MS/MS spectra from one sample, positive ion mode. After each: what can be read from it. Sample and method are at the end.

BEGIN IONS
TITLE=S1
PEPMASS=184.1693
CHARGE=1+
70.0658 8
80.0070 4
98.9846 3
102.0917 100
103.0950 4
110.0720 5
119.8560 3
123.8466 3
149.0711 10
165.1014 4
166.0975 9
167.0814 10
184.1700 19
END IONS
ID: The ion is C11H22NO+. Another ion of the same compound would help confirm this. Retention 3.6 min. CE 35.
Peaks: m/z 184.1700 precursor; m/z 102.0917 C5H12NO+ loss of C6H10; m/z 70.0658 C4H8N+

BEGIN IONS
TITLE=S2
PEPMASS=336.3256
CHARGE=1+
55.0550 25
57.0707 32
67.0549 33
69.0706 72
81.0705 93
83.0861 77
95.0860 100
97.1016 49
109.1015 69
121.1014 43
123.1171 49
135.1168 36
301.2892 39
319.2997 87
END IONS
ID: Likely formula C22H41NO ([M+H]+, ion C22H42NO+). Retention 3.6 min. CE 35.
Peaks: m/z 319.2997 C22H39O+ loss of NH3; m/z 301.2892 C22H37+ loss of H2O + NH3; m/z 135.1168 C10H15+; m/z 123.1171 C9H15+; m/z 121.1014 C9H13+; m/z 109.1015 C8H13+; m/z 97.1016 C7H13+; m/z 95.0860 C7H11+; m/z 83.0861 C6H11+; m/z 81.0705 C6H9+; m/z 69.0706 C5H9+; m/z 67.0549 C5H7+; m/z 57.0707 C4H9+; m/z 55.0550 C4H7+

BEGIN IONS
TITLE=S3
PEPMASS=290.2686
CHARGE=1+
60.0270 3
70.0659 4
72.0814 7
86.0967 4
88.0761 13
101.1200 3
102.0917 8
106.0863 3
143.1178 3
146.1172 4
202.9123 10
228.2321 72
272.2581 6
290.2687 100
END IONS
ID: Likely formula C16H35NO3 ([M+H]+, ion C16H36NO3+). Retention 3.6 min. CE 35.
Peaks: m/z 290.2687 precursor; m/z 272.2581 C16H34NO2+ loss of H2O; m/z 228.2321 C14H30NO+ loss of C2H6O2; m/z 146.1172 C7H16NO2+; m/z 106.0863 C4H12NO2+; m/z 102.0917 C5H12NO+; m/z 88.0761 C4H10NO+; m/z 86.0967 C5H12N+; m/z 72.0814 C4H10N+; m/z 70.0659 C4H8N+
Chance of each structure for C16H35NO3 [M+H]+: N,N-bis(2-hydroxyethyl)dodecan-1-amine oxide, CCCCCCCCCCCC[N+]([O-])(CCO)CCO (0.23); 2-[decyl-[2-(2-hydroxyethoxy)ethyl]amino]ethanol, CCCCCCCCCCN(CCO)CCOCCO (0.21); 1-[bis(2-hydroxyethyl)amino]dodecan-2-ol, CCCCCCCCCCC(O)CN(CCO)CCO (0.05); none of these (0.51)

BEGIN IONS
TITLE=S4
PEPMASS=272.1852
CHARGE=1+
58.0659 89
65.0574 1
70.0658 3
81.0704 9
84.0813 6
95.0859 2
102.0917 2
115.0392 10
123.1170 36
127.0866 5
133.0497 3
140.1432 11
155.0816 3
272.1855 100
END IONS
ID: Likely formula C14H25NO4 ([M+H]+, ion C14H26NO4+). Class: Fatty Acyls. Retention 3.6 min. CE 35.
Peaks: m/z 272.1855 precursor; m/z 140.1432 C9H18N+; m/z 123.1170 C9H15+; m/z 115.0392 C5H7O3+; m/z 84.0813 C5H10N+; m/z 81.0704 C6H9+; m/z 58.0659 C3H8N+
Chance of each structure for C14H25NO4 [M+H]+: COC(=O)CCC(=O)OC1CC(C)(C)NC(C)(C)C1 (0.25); CC1(C)CC(OC(=O)CCCC(=O)O)CC(C)(C)N1 (0.23); CC(CC(=O)OC1CC(C)(C)NC(C)(C)C1)C(=O)O (0.04); none of these (0.48)

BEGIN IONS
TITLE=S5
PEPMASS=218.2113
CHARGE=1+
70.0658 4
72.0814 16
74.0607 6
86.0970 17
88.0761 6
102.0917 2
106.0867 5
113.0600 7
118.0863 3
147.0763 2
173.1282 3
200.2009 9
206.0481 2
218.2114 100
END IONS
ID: Likely formula C12H27NO2 ([M+H]+, ion C12H28NO2+). Retention 3.6 min. CE 35.
Peaks: m/z 218.2114 precursor; m/z 200.2009 C12H26NO+ loss of H2O; m/z 118.0863 C5H12NO2+; m/z 106.0867 C4H12NO2+; m/z 102.0917 C5H12NO+; m/z 88.0761 C4H10NO+; m/z 86.0970 C5H12N+; m/z 74.0607 C3H8NO+; m/z 72.0814 C4H10N+; m/z 70.0658 C4H8N+
Chance of each structure: 2-[2-hydroxyethyl(octyl)amino]ethanol, CCCCCCCCN(CCO)CCO as [M+H]+ (0.11); Dodecanoic acid, CCCCCCCCCCCC(=O)O as [M+NH4]+ (0.05); none of these (0.84)

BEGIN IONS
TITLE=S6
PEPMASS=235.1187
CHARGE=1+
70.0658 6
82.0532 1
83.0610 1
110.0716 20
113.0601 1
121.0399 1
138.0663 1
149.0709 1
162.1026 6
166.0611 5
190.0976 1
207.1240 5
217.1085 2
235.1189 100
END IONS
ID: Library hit: Cyclo(his-pro); C11H14N4O2; [M+H]+; O=C1NC(Cc2cnc[nH]2)C(=O)N2CCCC12. Retention 3.6 min. CE 35.
Peaks: m/z 235.1189 precursor; m/z 217.1085 C11H13N4O+ loss of H2O; m/z 207.1240 C10H15N4O+ loss of CO; m/z 190.0976 C10H12N3O+ loss of CH3NO; m/z 166.0611 C7H8N3O2+ loss of C4H7N; m/z 162.1026 C9H12N3+ loss of C2H3NO2; m/z 138.0663 C6H8N3O+ loss of C5H7NO; m/z 110.0716 C5H8N3+; m/z 70.0658 C4H8N+

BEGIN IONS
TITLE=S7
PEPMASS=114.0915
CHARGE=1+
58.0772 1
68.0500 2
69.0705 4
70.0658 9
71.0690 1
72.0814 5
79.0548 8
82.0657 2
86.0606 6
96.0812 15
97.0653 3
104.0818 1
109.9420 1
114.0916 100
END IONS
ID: The ion is C6H12NO+. Retention 3.7 min. CE 35.
Peaks: m/z 114.0916 precursor; m/z 97.0653 C6H9O+ loss of NH3; m/z 96.0812 C6H10N+ loss of H2O; m/z 86.0606 C4H8NO+ loss of C2H4; m/z 82.0657 C5H8N+ loss of CH4O; m/z 79.0548 C6H7+ loss of H2O + NH3; m/z 72.0814 C4H10N+ loss of C2H2O; m/z 70.0658 C4H8N+ loss of C2H4O; m/z 69.0705 C5H9+ loss of CH3NO; m/z 68.0500 C4H6N+ loss of C2H6O

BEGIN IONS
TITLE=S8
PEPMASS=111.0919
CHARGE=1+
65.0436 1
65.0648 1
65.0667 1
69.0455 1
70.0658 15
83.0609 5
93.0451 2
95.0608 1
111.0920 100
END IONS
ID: The ion is C6H11N2+. Retention 3.7 min. CE 35.
Peaks: m/z 111.0920 precursor; m/z 95.0608 C5H7N2+ loss of CH4; m/z 83.0609 C4H7N2+ loss of C2H4; m/z 70.0658 C4H8N+ loss of C2H3N; m/z 69.0455 C3H5N2+ loss of C3H6

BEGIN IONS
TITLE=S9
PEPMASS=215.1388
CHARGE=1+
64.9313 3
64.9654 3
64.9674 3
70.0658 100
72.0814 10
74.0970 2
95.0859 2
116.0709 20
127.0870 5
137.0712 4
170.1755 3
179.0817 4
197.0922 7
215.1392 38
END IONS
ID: Likely formula C10H18N2O3 ([M+H]+, ion C10H19N2O3+). Class: Carboxylic acids and derivatives. Retention 3.7 min. CE 35.
Peaks: m/z 215.1392 precursor; m/z 137.0712 C7H9N2O+ loss of C3H10O2; m/z 127.0870 C6H11N2O+ loss of C4H8O2; m/z 116.0709 C5H10NO2+ loss of C5H9NO; m/z 72.0814 C4H10N+; m/z 70.0658 C4H8N+

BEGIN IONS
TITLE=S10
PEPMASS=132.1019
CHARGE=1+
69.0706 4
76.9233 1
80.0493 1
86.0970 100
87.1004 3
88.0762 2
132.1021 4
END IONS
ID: The ion is C6H14NO2+. Retention 3.7 min. CE 35.
Peaks: m/z 132.1021 precursor; m/z 86.0970 C5H12N+ loss of CH2O2

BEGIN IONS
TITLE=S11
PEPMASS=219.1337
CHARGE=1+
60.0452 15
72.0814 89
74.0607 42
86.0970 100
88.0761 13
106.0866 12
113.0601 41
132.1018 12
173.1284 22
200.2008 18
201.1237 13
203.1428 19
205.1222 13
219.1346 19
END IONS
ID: Likely formula C9H18N2O4 ([M+H]+, ion C9H19N2O4+). Retention 3.7 min. CE 35.
Peaks: m/z 219.1346 precursor; m/z 201.1237 C9H17N2O3+ loss of H2O; m/z 173.1284 C8H17N2O2+ loss of CH2O2; m/z 132.1018 C6H14NO2+ loss of C3H5NO2; m/z 113.0601 C6H9O2+; m/z 106.0866 C4H12NO2+; m/z 88.0761 C4H10NO+; m/z 86.0970 C5H12N+; m/z 74.0607 C3H8NO+; m/z 72.0814 C4H10N+; m/z 60.0452 C2H6NO+

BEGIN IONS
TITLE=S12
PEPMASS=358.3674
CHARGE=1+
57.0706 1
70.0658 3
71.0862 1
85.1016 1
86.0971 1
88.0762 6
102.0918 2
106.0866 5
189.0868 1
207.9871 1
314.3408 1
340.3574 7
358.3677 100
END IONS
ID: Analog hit: Lauryldiethanolamine | CCCCCCCCCCCCN(CCO)CCO | [M+H]+ | delta +84.0939 | +C6H12. So [M+H]+ of C22H47NO2. Most simply C6H12 more (longer chain), position undetermined. The link is tentative. Retention 3.7 min. CE 35.
Peaks: m/z 358.3677 precursor; m/z 340.3574 C22H46NO+ loss of H2O; m/z 106.0866 C4H12NO2+; m/z 102.0918 C5H12NO+; m/z 88.0762 C4H10NO+; m/z 85.1016 C6H13+; m/z 71.0862 C5H11+; m/z 70.0658 C4H8N+; m/z 57.0706 C4H9+

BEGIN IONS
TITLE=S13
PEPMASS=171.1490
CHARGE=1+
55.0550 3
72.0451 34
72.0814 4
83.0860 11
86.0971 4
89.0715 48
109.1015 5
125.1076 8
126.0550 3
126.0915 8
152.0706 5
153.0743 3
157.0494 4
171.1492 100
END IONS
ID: The ion is C9H19N2O+. Retention 3.7 min. CE 35.
Peaks: m/z 171.1492 precursor; m/z 126.0915 C7H12NO+ loss of C2H7N; m/z 125.1076 C7H13N2+ loss of C2H6O; m/z 109.1015 C8H13+ loss of CH6N2O; m/z 89.0715 C3H9N2O+ loss of C6H10; m/z 86.0971 C5H12N+ loss of C4H7NO; m/z 83.0860 C6H11+ loss of C3H8N2O; m/z 72.0814 C4H10N+ loss of C5H9NO; m/z 72.0451 C3H6NO+ loss of C6H13N; m/z 55.0550 C4H7+

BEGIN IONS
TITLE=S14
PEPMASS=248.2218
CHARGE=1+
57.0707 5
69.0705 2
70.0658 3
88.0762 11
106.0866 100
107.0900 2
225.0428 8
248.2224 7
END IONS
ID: The ion is C13H30NO3+. Retention 3.7 min. CE 35.
Peaks: m/z 248.2224 precursor; m/z 106.0866 C4H12NO2+; m/z 88.0762 C4H10NO+; m/z 57.0707 C4H9+

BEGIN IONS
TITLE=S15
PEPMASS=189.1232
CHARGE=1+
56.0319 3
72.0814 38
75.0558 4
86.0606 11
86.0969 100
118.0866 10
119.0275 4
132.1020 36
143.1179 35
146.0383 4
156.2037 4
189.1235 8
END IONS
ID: Likely formula C8H16N2O3 ([M+H]+, ion C8H17N2O3+). Class: Carboxylic acids and derivatives. Retention 3.7 min. CE 35.
Peaks: m/z 189.1235 precursor; m/z 143.1179 C7H15N2O+ loss of CH2O2; m/z 132.1020 C6H14NO2+ loss of C2H3NO; m/z 118.0866 C5H12NO2+ loss of C3H5NO; m/z 86.0969 C5H12N+; m/z 86.0606 C4H8NO+; m/z 75.0558 C2H7N2O+; m/z 72.0814 C4H10N+
Chance of each structure for C8H16N2O3 [M+H]+: Gly-Ile, CCC(C)C(NC(=O)CN)C(=O)O (0.13); Gly-Leu, CC(C)CC(NC(=O)CN)C(=O)O (0.12); none of these (0.75)

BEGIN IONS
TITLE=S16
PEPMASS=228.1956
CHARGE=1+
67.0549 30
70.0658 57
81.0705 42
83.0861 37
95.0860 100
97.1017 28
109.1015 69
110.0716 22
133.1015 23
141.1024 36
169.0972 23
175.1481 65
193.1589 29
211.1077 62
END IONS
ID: The ion is C13H26NO2+. Retention 3.7 min. CE 35.
Peaks: m/z 193.1589 C13H21O+ loss of H2O + NH3; m/z 175.1481 C13H19+ loss of 2 H2O + NH3; m/z 133.1015 C10H13+ loss of C3H13NO2; m/z 109.1015 C8H13+; m/z 97.1017 C7H13+; m/z 95.0860 C7H11+; m/z 83.0861 C6H11+; m/z 81.0705 C6H9+; m/z 67.0549 C5H7+

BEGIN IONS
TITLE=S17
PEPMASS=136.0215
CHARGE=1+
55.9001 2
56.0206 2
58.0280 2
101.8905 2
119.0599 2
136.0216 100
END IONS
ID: Not annotated. Retention 3.7 min. CE 35.

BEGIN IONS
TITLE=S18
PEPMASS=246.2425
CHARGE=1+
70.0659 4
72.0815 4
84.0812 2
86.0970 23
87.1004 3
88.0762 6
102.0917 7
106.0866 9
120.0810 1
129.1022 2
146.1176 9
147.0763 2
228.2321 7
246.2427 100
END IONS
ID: The ion is C14H32NO2+. Retention 3.7 min. CE 35.
Peaks: m/z 246.2427 precursor; m/z 228.2321 C14H30NO+ loss of H2O

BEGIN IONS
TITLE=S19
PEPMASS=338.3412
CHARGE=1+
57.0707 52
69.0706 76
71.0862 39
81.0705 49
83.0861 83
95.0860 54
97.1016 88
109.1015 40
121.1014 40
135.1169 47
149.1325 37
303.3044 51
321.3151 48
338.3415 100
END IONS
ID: The ion is C22H44NO+. Class: Fatty Acyls. May be an in-source fragment. Retention 3.7 min. CE 35.
Peaks: m/z 338.3415 precursor; m/z 321.3151 C22H41O+ loss of NH3; m/z 303.3044 C22H39+ loss of H2O + NH3; m/z 149.1325 C11H17+; m/z 135.1169 C10H15+; m/z 121.1014 C9H13+; m/z 109.1015 C8H13+; m/z 97.1016 C7H13+; m/z 95.0860 C7H11+; m/z 83.0861 C6H11+; m/z 81.0705 C6H9+; m/z 71.0862 C5H11+; m/z 69.0706 C5H9+; m/z 57.0707 C4H9+

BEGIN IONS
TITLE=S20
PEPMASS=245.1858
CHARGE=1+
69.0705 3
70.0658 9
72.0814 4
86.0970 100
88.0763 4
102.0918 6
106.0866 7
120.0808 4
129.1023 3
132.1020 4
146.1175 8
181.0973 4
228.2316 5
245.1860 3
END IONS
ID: [M+H]+ of C12H24N2O3. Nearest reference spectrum H-Leu-Ile-OH, CCC(C)C(NC(=O)C(N)CC(C)C)C(=O)O; the fit is partial, so an isomer is as likely. The spectrum does not separate it from Leucylleucine (CC(C)CC(N)C(=O)NC(CC(C)C)C(=O)O). (Organic acids and derivatives > Carboxylic acids and derivatives). Retention 3.7 min. CE 35.
Peaks: m/z 245.1860 precursor; m/z 146.1175 C7H16NO2+ loss of C5H9NO; m/z 132.1020 C6H14NO2+; m/z 129.1023 C6H13N2O+; m/z 120.0808 C8H10N+; m/z 86.0970 C5H12N+; m/z 72.0814 C4H10N+; m/z 70.0658 C4H8N+; m/z 69.0705 C5H9+

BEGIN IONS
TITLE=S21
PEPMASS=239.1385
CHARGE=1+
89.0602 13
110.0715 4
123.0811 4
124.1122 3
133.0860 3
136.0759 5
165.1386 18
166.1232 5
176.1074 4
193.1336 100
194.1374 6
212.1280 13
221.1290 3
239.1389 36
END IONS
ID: Likely formula C12H18N2O3 ([M+H]+, ion C12H19N2O3+). Retention 3.7 min. CE 35.
Peaks: m/z 239.1389 precursor; m/z 212.1280 C11H18NO3+ loss of HCN; m/z 193.1336 C11H17N2O+ loss of CH2O2; m/z 176.1074 C11H14NO+ loss of CH5NO2; m/z 166.1232 C10H16NO+ loss of C2H3NO2; m/z 165.1386 C10H17N2+ loss of C2H2O3; m/z 136.0759 C8H10NO+

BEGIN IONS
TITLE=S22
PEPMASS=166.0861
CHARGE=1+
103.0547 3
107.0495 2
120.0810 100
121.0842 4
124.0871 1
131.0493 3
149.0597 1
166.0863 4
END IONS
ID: Phenylalanine, C9H11NO2, [M+H]+, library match (level 2). SMILES NC(Cc1ccccc1)C(=O)O. (Organic acids and derivatives > Carboxylic acids and derivatives). Retention 3.7 min. CE 35.
Peaks: m/z 166.0863 precursor; m/z 149.0597 C9H9O2+ loss of NH3; m/z 131.0493 C9H7O+ loss of H2O + NH3; m/z 120.0810 C8H10N+ loss of CH2O2; m/z 107.0495 C7H7O+ loss of C2H5NO; m/z 103.0547 C8H7+ loss of CH5NO2

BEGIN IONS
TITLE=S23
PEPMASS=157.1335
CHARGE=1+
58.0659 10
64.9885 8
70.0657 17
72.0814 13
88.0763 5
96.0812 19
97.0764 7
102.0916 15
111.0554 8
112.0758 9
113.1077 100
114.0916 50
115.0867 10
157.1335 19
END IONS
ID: Likely formula C8H16N2O ([M+H]+, ion C8H17N2O+). Retention 3.7 min. CE 35.
Peaks: m/z 157.1335 precursor; m/z 115.0867 C5H11N2O+ loss of C3H6; m/z 114.0916 C6H12NO+ loss of C2H5N; m/z 113.1077 C6H13N2+ loss of C2H4O; m/z 112.0758 C6H10NO+ loss of C2H7N; m/z 102.0916 C5H12NO+ loss of C3H5N; m/z 97.0764 C5H9N2+ loss of C3H8O; m/z 96.0812 C6H10N+ loss of C2H7NO; m/z 88.0763 C4H10NO+ loss of C4H7N; m/z 72.0814 C4H10N+ loss of C4H7NO; m/z 70.0657 C4H8N+ loss of C4H9NO; m/z 58.0659 C3H8N+ loss of C5H9NO

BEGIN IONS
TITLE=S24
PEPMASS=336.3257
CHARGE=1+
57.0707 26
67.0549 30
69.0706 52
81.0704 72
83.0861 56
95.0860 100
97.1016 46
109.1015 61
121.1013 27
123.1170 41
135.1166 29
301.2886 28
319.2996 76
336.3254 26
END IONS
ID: Likely formula C22H41NO ([M+H]+, ion C22H42NO+). Retention 3.8 min. CE 35.
Peaks: m/z 336.3254 precursor; m/z 319.2996 C22H39O+ loss of NH3; m/z 135.1166 C10H15+; m/z 123.1170 C9H15+; m/z 121.1013 C9H13+; m/z 109.1015 C8H13+; m/z 97.1016 C7H13+; m/z 95.0860 C7H11+; m/z 83.0861 C6H11+; m/z 81.0704 C6H9+; m/z 69.0706 C5H9+; m/z 67.0549 C5H7+; m/z 57.0707 C4H9+

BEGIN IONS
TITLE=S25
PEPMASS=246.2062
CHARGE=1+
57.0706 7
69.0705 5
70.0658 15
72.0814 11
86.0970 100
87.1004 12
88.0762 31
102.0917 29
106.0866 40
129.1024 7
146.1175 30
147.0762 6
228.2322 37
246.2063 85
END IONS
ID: The ion is C13H28NO3+. Retention 3.8 min. CE 35.
Peaks: m/z 246.2063 precursor; m/z 146.1175 C7H16NO2+; m/z 106.0866 C4H12NO2+; m/z 102.0917 C5H12NO+; m/z 88.0762 C4H10NO+; m/z 86.0970 C5H12N+; m/z 72.0814 C4H10N+; m/z 70.0658 C4H8N+; m/z 69.0705 C5H9+; m/z 57.0706 C4H9+

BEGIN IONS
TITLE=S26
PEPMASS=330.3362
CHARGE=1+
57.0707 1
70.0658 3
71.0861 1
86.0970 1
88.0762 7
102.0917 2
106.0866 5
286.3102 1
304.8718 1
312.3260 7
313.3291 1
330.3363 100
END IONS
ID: Level 3: related to the [M+H]+ ion of Lauryldiethanolamine, CCCCCCCCCCCCN(CCO)CCO, with +C4H8 (+56.0626 Da). Ion C20H44NO2+, neutral C20H43NO2. Likely change: C4H8 more (longer chain). The scaffold is a hypothesis. Retention 3.8 min. CE 35.
Peaks: m/z 330.3363 precursor; m/z 312.3260 C20H42NO+ loss of H2O; m/z 286.3102 C18H40NO+ loss of C2H4O; m/z 106.0866 C4H12NO2+; m/z 102.0917 C5H12NO+; m/z 88.0762 C4H10NO+; m/z 71.0861 C5H11+; m/z 70.0658 C4H8N+; m/z 57.0707 C4H9+

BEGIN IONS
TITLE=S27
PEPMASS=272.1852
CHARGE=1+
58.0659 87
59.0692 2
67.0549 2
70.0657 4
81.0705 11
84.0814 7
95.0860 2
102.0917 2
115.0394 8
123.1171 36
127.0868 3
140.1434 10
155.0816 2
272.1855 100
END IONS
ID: Likely formula C14H25NO4 ([M+H]+, ion C14H26NO4+). Class: Fatty Acyls. Retention 3.8 min. CE 35.
Peaks: m/z 272.1855 precursor; m/z 140.1434 C9H18N+; m/z 123.1171 C9H15+; m/z 115.0394 C5H7O3+; m/z 84.0814 C5H10N+; m/z 81.0705 C6H9+; m/z 70.0657 C4H8N+; m/z 58.0659 C3H8N+
Chance of each structure for C14H25NO4 [M+H]+: COC(=O)CCC(=O)OC1CC(C)(C)NC(C)(C)C1 (0.25); CC1(C)CC(OC(=O)CCCC(=O)O)CC(C)(C)N1 (0.23); CC(CC(=O)OC1CC(C)(C)NC(C)(C)C1)C(=O)O (0.04); none of these (0.48)

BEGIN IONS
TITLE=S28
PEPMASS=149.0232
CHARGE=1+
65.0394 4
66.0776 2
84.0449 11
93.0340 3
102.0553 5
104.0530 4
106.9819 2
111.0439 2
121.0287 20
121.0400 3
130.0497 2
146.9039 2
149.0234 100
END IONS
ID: The ion is C8H5O3+. May be an in-source fragment. Retention 3.8 min. CE 35.
Peaks: m/z 149.0234 precursor; m/z 121.0287 C7H5O2+ loss of CO; m/z 93.0340 C6H5O+ loss of C2O2; m/z 65.0394 C5H5+ loss of C3O3

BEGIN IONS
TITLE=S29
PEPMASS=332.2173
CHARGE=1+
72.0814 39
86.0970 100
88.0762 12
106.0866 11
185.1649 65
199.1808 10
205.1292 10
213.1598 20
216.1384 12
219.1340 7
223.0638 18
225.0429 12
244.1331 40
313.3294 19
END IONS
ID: Likely formula C15H29N3O5 ([M+H]+, ion C15H30N3O5+). Retention 3.8 min. CE 35.
Peaks: m/z 219.1340 C9H19N2O4+; m/z 216.1384 C14H18NO+; m/z 213.1598 C11H21N2O2+; m/z 199.1808 C11H23N2O+; m/z 185.1649 C10H21N2O+; m/z 106.0866 C4H12NO2+; m/z 88.0762 C4H10NO+; m/z 86.0970 C5H12N+; m/z 72.0814 C4H10N+

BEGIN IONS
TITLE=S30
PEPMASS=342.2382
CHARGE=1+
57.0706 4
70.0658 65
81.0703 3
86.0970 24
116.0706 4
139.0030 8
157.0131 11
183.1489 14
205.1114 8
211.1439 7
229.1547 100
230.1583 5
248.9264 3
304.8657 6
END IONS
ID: Putatively diprotin A (C17H31N3O4, [M+H]+): CCC(C)C(N)C(=O)N1CCCC1C(=O)NC(C(=O)O)C(C)CC Isomers are not excluded. Retention 3.8 min. CE 35.
Peaks: m/z 229.1547 C11H21N2O3+; m/z 211.1439 C11H19N2O2+; m/z 183.1489 C10H19N2O+; m/z 86.0970 C5H12N+; m/z 70.0658 C4H8N+

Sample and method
Organism or sample type: Bacteroides thetaiotaomicron
Mass spectrometer: Thermo Q-Exactive HF
Sample metadata: strain: ATCC 29148; material: microbial cells; time: 24 h; treatment: 13C-labelled inulin tracer; method: HILIC-HRMS; sample source: Bacteroides thetaiotaomicron cells
Dataset: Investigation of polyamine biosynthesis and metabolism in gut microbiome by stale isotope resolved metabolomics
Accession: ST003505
